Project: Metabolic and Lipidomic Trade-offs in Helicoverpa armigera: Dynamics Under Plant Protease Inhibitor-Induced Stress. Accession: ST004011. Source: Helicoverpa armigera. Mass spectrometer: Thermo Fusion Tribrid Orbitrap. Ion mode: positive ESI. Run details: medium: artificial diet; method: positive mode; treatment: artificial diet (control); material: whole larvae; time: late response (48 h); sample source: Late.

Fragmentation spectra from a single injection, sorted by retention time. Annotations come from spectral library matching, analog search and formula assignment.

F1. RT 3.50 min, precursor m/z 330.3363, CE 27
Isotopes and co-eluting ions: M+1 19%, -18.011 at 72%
88.075:19 106.086:21 312.324:41[C20H42NO+ loss of H2O] 330.334:999[precursor]
ID: Ion formula C20H44NO2+; adduct and structure open. (p = 1.00)

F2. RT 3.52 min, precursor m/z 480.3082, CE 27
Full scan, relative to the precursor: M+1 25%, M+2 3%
81.070:14 83.085:14 95.085:23 97.101:17 109.101:15 121.101:20 135.116:22 149.132:12 247.240:15 265.251:23 308.293:18 339.287:999[C21H39O3+]
ID: Fragments are those of a lysophosphatidylethanolamine. Mass fits LPE 18:1, C23H46NO7P, as [M+H]+.

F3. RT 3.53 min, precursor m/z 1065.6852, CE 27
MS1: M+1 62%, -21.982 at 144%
86.096:85[C5H12N+] 104.106:139[C5H14NO+] 146.981:287[C2H5NaO4P+] 198.087:17 339.287:109 361.268:28 485.261:999 544.334:976
ID: Ion formula C52H104N2NaO14P2+; adduct and structure open. Class: Glycerophospholipids. (p = 0.99)

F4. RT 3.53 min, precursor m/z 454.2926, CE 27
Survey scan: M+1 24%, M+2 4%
95.085:13 155.009:57[C3H8O5P+] 198.051:11 216.062:14 239.235:20 282.277:74[C18H36NO+] 313.271:999[C19H37O3+] 393.237:32
ID: lysophosphatidylethanolamine; LPE 16:0; C21H44NO7P; [M+H]+.

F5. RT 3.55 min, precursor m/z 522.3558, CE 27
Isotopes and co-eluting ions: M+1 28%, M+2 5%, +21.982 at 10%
86.096:20 104.106:118[C5H14NO+] 184.072:999[C5H15NO4P+] 504.342:41[C26H51NO6P+ loss of H2O] 522.352:58[precursor]
ID: Ion formula C26H53NO7P+; adduct and structure open. Class: Glycerophospholipids. (p = 1.00)

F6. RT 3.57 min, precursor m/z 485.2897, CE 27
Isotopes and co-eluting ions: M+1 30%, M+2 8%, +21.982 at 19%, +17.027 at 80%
85.064:12 91.054:50[C7H7+] 105.069:13[C8H9+] 111.080:21[C7H11O+] 127.075:13 133.100:999[C10H13+] 147.080:26[C10H11O+] 149.095:65[C10H13O+] 153.090:26[C9H13O2+] 171.100:41 189.111:19
ID: [M+H]+ of C29H40O6; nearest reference C12OC(c3ccc(CCC)cc3)OC(C(O)CO)C1OC(c1ccc(CCC)cc1)OC2CCC, or a close isomer. (Benzenoids > Benzene and substituted derivatives)

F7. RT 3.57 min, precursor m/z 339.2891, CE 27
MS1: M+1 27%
79.054:20[C6H7+] 81.069:315[C6H9+] 83.085:328[C6H11+] 85.064:23[C5H9O+] 85.100:74[C6H13+] 93.069:184[C7H9+] 95.085:415[C7H11+] 97.064:80[C6H9O+] 97.101:309[C7H13+] 99.080:20[C6H11O+] 107.085:165[C8H11+] 109.101:293[C8H13+] 111.080:50[C7H11O+] 111.116:116[C8H15+] 114.890:17 121.100:292[C9H13+] 123.116:107[C9H15+] 125.095:52[C8H13O+] 135.116:265[C10H15+] 137.132:46[C10H17+] 139.111:39[C9H15O+] 149.132:142[C11H17+] 151.147:20[C11H19+] 153.126:46[C10H17O+] 163.147:54[C12H19+] 165.162:19[C12H21+] 247.240:55[C18H31+ loss of C3H8O3] 265.251:70[C18H33O+ loss of C3H6O2] 279.918:17 339.287:999[precursor]
ID: Ion formula C21H39O3+; adduct and structure open. Class: Glycerolipids. (p = 1.00)

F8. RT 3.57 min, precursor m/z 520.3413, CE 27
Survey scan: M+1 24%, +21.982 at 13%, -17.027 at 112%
86.096:27 104.106:165[C5H14NO+] 184.072:999[C5H15NO4P+] 461.251:10 502.326:47[C26H49NO6P+ loss of H2O] 520.336:58[precursor]
ID: [M+H]+ of LPC 18:2, C26H50NO7P (rule-based lipid annotation).

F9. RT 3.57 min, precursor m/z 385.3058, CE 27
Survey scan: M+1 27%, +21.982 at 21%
81.070:14[C6H9+] 83.060:95[C4H7N2+] 83.085:13[C6H11+] 84.044:110[C4H6NO+] 85.101:12[C6H13+] 95.085:31[C7H11+] 97.101:17[C7H13+] 101.070:70[C4H9N2O+] 102.054:20[C4H8NO2+] 109.100:34[C8H13+] 123.116:14[C9H15+] 129.065:445[C5H9N2O2+] 130.049:999[C5H8NO3+] 147.075:408[C5H11N2O3+] 239.235:20[C16H31O+] 256.262:101[C16H34NO+] 367.293:12[C21H39N2O3+ loss of H2O]
ID: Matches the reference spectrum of Gln-C16:0. Formula C21H40N2O4, ion [M+H]+, structure C(CCCCCCCC)CCCCCCC(=O)NC(CCC(N)=O)C(=O)O. Branching and double-bond position are not determined by this spectrum.

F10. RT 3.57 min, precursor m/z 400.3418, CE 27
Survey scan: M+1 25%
85.028:963[C4H5O2+] 88.075:16 95.085:13 144.101:27 171.137:280[C10H19O2+] 199.168:74[C12H23O2+] 228.230:75[C14H30NO+] 239.235:46[C16H31O+] 256.262:350[C16H34NO+] 274.272:16 338.340:76[C22H44NO+ loss of CH2O3] 341.266:188[C20H37O4+ loss of C3H9N] 362.045:10 382.365:10 400.339:999[precursor]
ID: Fragments are those of a acylcarnitine. Mass fits CAR 16:0, C23H45NO4, as [M+H]+. The spectrum gives chain length, not branching or attachment site.

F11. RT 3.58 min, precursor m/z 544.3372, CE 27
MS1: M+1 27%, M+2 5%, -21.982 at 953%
86.096:104[C5H12N+] 104.106:430[C5H14NO+] 146.981:437[C2H5NaO4P+] 339.287:233[C21H39O3+] 361.269:29 485.261:999[C23H43NaO7P+ loss of C3H9N] 544.334:208[precursor]
ID: Ion C26H52NNaO7P+, likely [M+Na]+ of C26H52NO7P; structure open. Class: Glycerophospholipids. (p = 0.97)

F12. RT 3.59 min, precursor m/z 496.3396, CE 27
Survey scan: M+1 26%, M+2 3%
86.096:29 104.106:356[C5H14NO+] 184.072:999[C5H15NO4P+] 258.108:11 313.272:19 478.326:88[C24H49NO6P+ loss of H2O] 496.337:136[precursor]
ID: Level 3: LPC 16:0 | C24H50NO7P | [M+H]+.

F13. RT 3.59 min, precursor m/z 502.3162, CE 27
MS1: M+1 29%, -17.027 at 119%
81.070:13 85.028:13 85.064:32[C5H9O+] 91.054:24[C7H7+] 93.069:13 107.085:12 109.064:28[C7H9O+] 111.080:63 120.965:42 123.080:13 125.095:18 127.075:38 129.090:17 133.100:999[C10H13+] 135.080:15 147.080:29[C10H11O+] 149.095:251[C10H13O+] 153.090:100[C9H13O2+] 164.007:51 171.100:231[C9H15O3+] 189.111:167[C9H17O4+] 337.199:15 339.287:86 361.269:12 441.235:27 459.245:195
ID: Level 3: C29H40O6 | [M+NH4]+ | CCCc1ccc(C2OC(C(O)CO)C3OC(c4ccc(CCC)cc4)OC(CCC)C3O2)cc1 or isomer

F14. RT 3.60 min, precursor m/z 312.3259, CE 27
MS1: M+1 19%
83.085:9[C6H11+] 97.100:8[C7H13+] 294.313:32[C20H40N+ loss of H2O] 312.324:999[precursor]
ID: Ion formula C20H42NO+; adduct and structure open. (p = 1.00).
Candidates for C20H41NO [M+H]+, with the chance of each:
2-[[(Z)-octadec-9-enyl]amino]ethanol, CCCCCCCCC=CCCCCCCCCNCCO 0.27
something else 0.73

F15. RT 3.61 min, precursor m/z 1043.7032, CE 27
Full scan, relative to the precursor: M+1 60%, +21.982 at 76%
86.096:31 104.106:278[C5H14NO+] 124.999:12 184.072:999[C5H15NO4P+] 198.088:12 504.341:128[C26H51NO6P+] 522.352:605 536.369:14
ID: Ion formula C52H105N2O14P2+; adduct and structure open. Class: Glycerophospholipids. (p = 0.99)

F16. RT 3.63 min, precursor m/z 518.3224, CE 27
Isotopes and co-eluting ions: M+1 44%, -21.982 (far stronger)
86.096:73[C5H12N+] 104.106:578[C5H14NO+] 146.981:281[C2H5NaO4P+] 179.981:15 184.072:40 313.271:174[C19H37O3+] 375.168:19 457.200:30 459.245:999[C21H41NaO7P+ loss of C3H9N] 475.211:90 518.318:196[precursor]
ID: LPC 16:0, C24H50NO7P, [M+Na]+ (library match).

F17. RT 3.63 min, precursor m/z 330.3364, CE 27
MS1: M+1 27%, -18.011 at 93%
88.075:15 102.091:6 106.086:23 312.324:40[C20H42NO+ loss of H2O] 330.334:999[precursor]
ID: Ion formula C20H44NO2+; adduct and structure open. Class: Fatty Acyls. (p = 1.00)

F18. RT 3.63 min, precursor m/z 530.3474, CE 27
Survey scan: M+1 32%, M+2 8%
85.028:10 85.064:35 91.054:21 93.069:11 109.064:18 111.080:51[C7H11O+] 123.080:11 125.095:17 127.075:31 129.090:17 133.100:999[C10H13+] 135.079:11 147.080:30 149.095:203[C10H13O+] 153.090:82[C9H13O2+] 169.085:10 171.100:244[C9H15O3+] 189.111:198[C9H17O4+] 337.198:34 485.288:26
ID: Ion formula C31H48NO6+; adduct and structure open. Class: Benzene and substituted derivatives. (p = 0.97)
